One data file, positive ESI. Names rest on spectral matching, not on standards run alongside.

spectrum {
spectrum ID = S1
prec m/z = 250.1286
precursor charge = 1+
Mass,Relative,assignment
43.0179,5,C2H3O+
55.0539,36,C4H7+
59.0486,6,C3H7O+
69.0332,5,C4H5O+
72.0805,17,C4H10N+
84.0806,14,C5H10N+
86.0597,6,C4H8NO+
95.0491,5,C6H7O+
100.0748,9,C5H10NO+
101.0600,18,C5H9O2+
118.0862,12,C5H12NO2+
130.0877,6,
133.0610,9,
136.0751,5,C8H10NO+
168.1026,9,C9H14NO2+ (loss of CH6O4)
178.0840,7,
186.1122,8,C9H16NO3+ (loss of CH2O2 + H2O)
196.0938,7,
196.0973,12,C10H14NO3+ (loss of 3 H2O)
214.1086,19,
232.1173,100,C10H18NO5+ (loss of H2O)
250.1283,32,C10H20NO6+ (precursor)
}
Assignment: C10H20NO6+; most likely C10H19NO6 as [M+H]+. No structure assigned.

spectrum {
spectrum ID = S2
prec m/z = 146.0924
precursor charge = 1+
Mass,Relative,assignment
41.0384,29,C3H5+
43.0176,59,C2H3O+
43.0547,4,C3H7+
44.0128,3,CH2NO+
44.0494,13,
45.0333,99,C2H5O+
46.0654,5,
55.0539,11,
58.0643,5,C3H8N+ (loss of C2H4N2O2)
60.0805,42,
69.0333,10,C4H5O+ (loss of CH7N3O)
77.0385,5,
80.0481,3,
82.0661,3,
86.0601,29,C4H8NO+ (loss of CH4N2O)
86.0970,4,
87.0438,100,C4H7O2+ (loss of CH5N3)
104.0698,6,C4H10NO2+ (loss of CH2N2)
111.0553,8,C5H7N2O+ (loss of H2O + NH3)
128.0820,6,C5H10N3O+ (loss of H2O)
129.1015,4,
146.0920,64,C5H12N3O2+ (precursor)
}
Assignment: Level 3: C5H11N3O2 | [M+H]+ | 4-guanidinobutanoic acid or isomer | N=C(N)NCCCC(=O)O. Class: Carboxylic acids and derivatives.

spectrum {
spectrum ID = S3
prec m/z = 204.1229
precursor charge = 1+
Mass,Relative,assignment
43.0178,21,C2H3O+
44.0496,3,
45.0331,3,
45.0576,4,
55.0173,3,
57.0328,3,
60.0799,14,C3H10N+
70.0650,6,C4H8N+
84.0804,8,C5H10N+
85.0282,100,C4H5O2+
87.0432,12,C4H7O2+
95.0358,4,
96.0430,5,
98.0607,4,C5H8NO+
100.0755,4,C5H10NO+
101.9630,3,
129.0775,4,
132.0767,3,
144.0639,2,
144.1005,6,
145.0500,15,C6H9O4+ (loss of C3H9N)
204.1225,37,C9H18NO4+ (precursor)
}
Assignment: Composition C9H18NO4+; not identified further.
Candidates, with the chance of each: Acetylcarnitine, CC(=O)OC(CC(=O)O)C[N+](C)(C)C as [M+H]+, p=0.30 | 4-acetyloxy-4-oxo-1-(trimethylazaniumyl)butan-2-olate, CC(=O)OC(=O)CC([O-])C[N+](C)(C)C as [M+H]+, p=0.03 | none of these, p=0.67

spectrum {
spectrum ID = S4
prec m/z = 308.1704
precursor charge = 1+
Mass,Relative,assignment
43.0177,2,
44.0482,2,
45.0329,6,C2H5O+
60.0806,7,C3H10N+
89.0412,2,
99.0451,3,
104.1071,82,C5H14NO+
111.0454,2,
127.0406,2,
238.0699,2,
308.1708,100,C13H26NO7+ (precursor)
}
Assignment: C13H26NO7+; most likely C13H26NO7 as [M]+. No structure assigned.
Candidates for C13H26NO7 [M]+, with the chance of each: CC(=O)OCC1OC(OCC[N+](C)(C)C)C(O)C(O)C1O (in silico), p=0.19 | none of these, p=0.81

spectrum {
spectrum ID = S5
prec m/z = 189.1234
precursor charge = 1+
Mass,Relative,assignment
41.0385,24,C3H5+
43.0174,30,C2H3O+
44.0494,100,C2H6N+
55.0191,13,
56.0490,16,C3H6N+
58.0666,14,
60.0812,16,C3H10N+
72.0804,14,C4H10N+
74.0594,16,C3H8NO+
84.0439,17,C4H6NO+
84.0802,76,C5H10N+
84.0815,13,C5H10N+
85.0281,19,C4H5O2+
86.0599,16,C4H8NO+
86.0616,29,
88.0720,12,
126.0913,25,C7H12NO+ (loss of CH5NO2)
129.1030,13,C6H13N2O+ (loss of C2H4O2)
143.1175,46,C7H15N2O+ (loss of CH2O2)
148.0632,12,
172.0966,16,C8H14NO3+ (loss of NH3)
189.1238,22,C8H17N2O3+ (precursor)
}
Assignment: C8H17N2O3+; most likely C8H16N2O3 as [M+H]+. No structure assigned.
Candidates for C8H16N2O3 [M+H]+, with the chance of each: N-alpha-acetyllysine, CC(=O)NC(CCCCN)C(=O)O, p=0.46 | none of these, p=0.54

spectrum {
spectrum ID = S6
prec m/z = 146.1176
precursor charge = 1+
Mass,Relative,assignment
42.0341,9,C2H4N+
43.0173,52,C2H3O+
43.0284,18,
44.0139,12,CH2NO+
45.0334,58,C2H5O+
45.0567,9,
46.0643,9,C2H8N+
60.0547,17,
60.0562,10,
60.0800,26,C3H10N+ (loss of C4H6O2)
68.0487,10,C4H6N+ (loss of C3H10O2)
72.0437,15,C3H6NO+ (loss of C4H10O)
72.0792,24,
72.0804,10,C4H10N+ (loss of C3H6O2)
85.0886,9,
86.0590,41,
86.0981,14,
87.0439,100,C4H7O2+ (loss of C3H9N)
87.1007,16,
92.0484,17,
100.1122,77,C6H14N+ (loss of CH2O2)
146.1181,38,C7H16NO2+ (precursor)
}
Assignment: Composition C7H16NO2+; not identified further.

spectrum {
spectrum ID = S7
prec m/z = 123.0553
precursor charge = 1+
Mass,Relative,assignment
40.9610,3,
51.0238,5,C4H3+ (loss of C2H4N2O)
52.0182,5,C3H2N+ (loss of C3H5NO)
52.0303,2,
53.0380,26,C4H5+ (loss of C2H2N2O)
67.0538,4,
77.0379,4,
78.0341,15,C5H4N+ (loss of CH3NO)
80.0495,91,C5H6N+ (loss of HNCO)
95.0506,4,
95.0609,6,C5H7N2+ (loss of CO)
96.0434,3,C5H6NO+ (loss of HCN)
106.0271,3,
123.0553,100,C6H7N2O+ (precursor)
}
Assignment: Putatively Nicotinamide (C6H6N2O, [M+H]+): NC(=O)c1cccnc1 Isomers are not excluded.

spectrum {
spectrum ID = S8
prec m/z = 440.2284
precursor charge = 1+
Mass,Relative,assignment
55.0173,6,C3H3O+
81.0704,9,C6H9+
107.0490,9,C7H7O+
123.0448,5,C7H7O2+
137.0579,5,
147.0427,8,
154.0960,6,
163.0735,20,
167.0704,100,C9H11O3+
175.0789,8,
177.0908,6,C11H13O2+
181.0863,9,C10H13O3+
193.0871,27,
268.0703,5,
309.0958,5,
333.0919,5,
355.1609,7,
387.1772,22,
405.1916,40,C22H29O7+ (loss of H2O + NH3)
405.3100,5,
423.1993,13,
440.2227,9,C22H34NO8+ (precursor)
}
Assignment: C22H34NO8+; most likely C22H30O8 as [M+NH4]+. No structure assigned. Class: Dibenzylbutane lignans.
Candidates for C22H30O8 [M+NH4]+, with the chance of each: 5,5'-Dimethoxysecoisolariciresinol, COc1cc(CC(CO)C(CO)Cc2cc(OC)c(O)c(OC)c2)cc(OC)c1O, p=0.53 | none of these, p=0.47

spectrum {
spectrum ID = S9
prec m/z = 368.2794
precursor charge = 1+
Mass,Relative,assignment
41.0385,9,C3H5+
55.0542,21,C4H7+
57.0346,22,
60.0800,10,C3H10N+
69.0706,6,C5H9+
85.0286,82,C4H5O2+
95.0869,7,
103.0400,8,
106.0635,4,
111.0799,9,C7H11O+
117.0937,10,
119.0857,8,C9H11+
124.0260,6,
189.1651,10,
207.1736,5,C14H23O+
219.1386,5,
239.0578,7,
312.8292,4,
322.0923,4,
326.2099,8,
350.3358,4,
368.2800,100,C21H38NO4+ (precursor)
}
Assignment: Composition C21H38NO4+; not identified further. Class: Fatty Acyls.

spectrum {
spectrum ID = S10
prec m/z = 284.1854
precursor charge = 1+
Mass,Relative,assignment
43.0547,3,
45.0335,3,
77.0382,13,C6H5+
97.1029,2,
105.0337,54,C7H5O+
145.1243,3,
149.0596,100,C9H9O2+
267.1602,3,
}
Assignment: C15H26NO4+; most likely C15H22O4 as [M+NH4]+. No structure assigned. Class: Benzene and substituted derivatives.
Candidates for C15H22O4 [M+NH4]+, with the chance of each: 2-(2-butoxyethoxy)ethyl benzoate, CCCCOCCOCCOC(=O)c1ccccc1, p=0.47 | none of these, p=0.53

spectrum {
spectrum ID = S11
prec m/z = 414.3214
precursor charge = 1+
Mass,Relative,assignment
43.0536,31,C3H7+
45.0333,53,C2H5O+
57.0698,34,C4H9+
69.0695,6,C5H9+
71.0851,47,C5H11+
85.0282,8,C4H5O2+
88.1116,6,
88.1129,8,
89.0594,38,
91.0534,8,C7H7+
93.0699,17,C7H9+
121.0643,6,C8H9O+
121.0656,36,C8H9O+
133.0860,8,
133.0986,7,
165.0919,14,C10H13O2+
177.1114,8,
209.1178,6,C12H17O3+
227.1259,5,
271.1541,100,C14H23O5+
397.2951,58,C23H41O5+ (loss of NH3)
414.3222,5,C23H44NO5+ (precursor)
}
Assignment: C23H44NO5+; most likely C23H40O5 as [M+NH4]+. No structure assigned.
Candidates for C23H40O5 [M+NH4]+, with the chance of each: nonoxynol 4, CCCCCCCCCc1ccc(OCCOCCOCCOCCO)cc1, p=0.07 | CCCCCCC(C)(C)c1ccc(OCCOCCOCCOCCO)cc1, p=0.05 | none of these, p=0.88

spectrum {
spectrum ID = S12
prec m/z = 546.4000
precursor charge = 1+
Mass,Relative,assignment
45.0338,100,C2H5O+
57.0693,15,C4H9+
69.0707,17,C5H9+
71.0849,19,C5H11+
72.0435,14,
85.1006,14,C6H13+
89.0598,81,
93.0692,19,C7H9+
104.1076,40,
121.0662,28,
132.0475,17,
133.0863,42,
177.1129,32,
213.1465,14,
247.2048,13,C17H27O+
291.2292,19,
403.2289,17,
449.3852,22,C28H51NO3+•
466.4144,19,
529.3737,45,C29H53O8+ (loss of NH3)
541.0220,14,
546.3988,99,C29H56NO8+ (precursor)
}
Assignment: Composition C29H56NO8+; not identified further.

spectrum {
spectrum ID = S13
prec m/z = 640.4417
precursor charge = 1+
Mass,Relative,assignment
97.1005,6,C7H13+
109.1012,2,
133.1008,2,
153.1620,3,
165.0910,100,C10H13O2+
262.1752,2,
289.1769,3,
312.2527,3,
397.2660,3,
408.2542,2,
427.3581,3,
429.3725,42,C29H49O2+
435.3458,3,
447.3809,42,
453.3728,2,
560.4135,3,
569.3857,2,
605.4028,5,
605.4190,3,
622.4122,2,
623.4173,6,C35H59O9+ (loss of NH3)
}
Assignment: C35H62NO9+; most likely C35H58O9 as [M+NH4]+. No structure assigned. Class: Prenol lipids.

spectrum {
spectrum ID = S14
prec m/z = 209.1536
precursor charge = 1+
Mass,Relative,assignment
41.0389,100,C3H5+
59.0362,19,
69.0340,10,C4H5O+
79.0538,36,C6H7+
89.0599,23,
91.0544,14,C7H7+
95.0861,15,C7H11+
97.0649,76,C6H9O+
105.0711,31,
112.0738,13,
119.0849,10,C9H11+ (loss of C4H10O2)
121.1018,9,C9H13+ (loss of C4H8O2)
124.0881,98,
}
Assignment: C13H21O2+; most likely C13H20O2 as [M+H]+. No structure assigned.
Candidates for C13H20O2 [M+H]+, with the chance of each: (2-(1-Propoxyethoxy)ethyl)benzene, CCCOC(C)OCCc1ccccc1, p=0.37 | none of these, p=0.63
